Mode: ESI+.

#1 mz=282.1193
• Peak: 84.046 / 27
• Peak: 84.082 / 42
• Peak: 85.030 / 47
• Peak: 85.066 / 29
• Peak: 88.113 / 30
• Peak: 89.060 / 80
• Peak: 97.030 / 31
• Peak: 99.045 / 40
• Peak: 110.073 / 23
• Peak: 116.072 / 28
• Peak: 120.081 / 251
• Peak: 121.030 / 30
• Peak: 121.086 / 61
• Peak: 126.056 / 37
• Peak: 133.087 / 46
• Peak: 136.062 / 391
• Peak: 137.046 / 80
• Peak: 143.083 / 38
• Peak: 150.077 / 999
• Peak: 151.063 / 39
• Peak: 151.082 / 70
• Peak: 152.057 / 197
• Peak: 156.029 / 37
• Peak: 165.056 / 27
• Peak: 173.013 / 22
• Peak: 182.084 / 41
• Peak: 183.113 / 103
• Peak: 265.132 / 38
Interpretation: Ion formula C11H16N5O4+; adduct and structure open. Likely class: Purine nucleosides. Elutes at 0.6 min.
Assigned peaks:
89.060 C4H9O2+
120.081 C8H10N+
136.062 C5H6N5+
137.046 C5H5N4O+
150.077 C6H8N5+
152.057 C5H6N5O+
183.113 C9H15N2O2+ loss of C2HN3O2

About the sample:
Listed for the study as a whole: Homo sapiens, environmental samples
Acquired on: Orbitrap (Q-Exactive)
Preparation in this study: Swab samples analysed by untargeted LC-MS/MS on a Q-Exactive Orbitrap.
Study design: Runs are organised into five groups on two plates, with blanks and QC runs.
Sample: material: swab
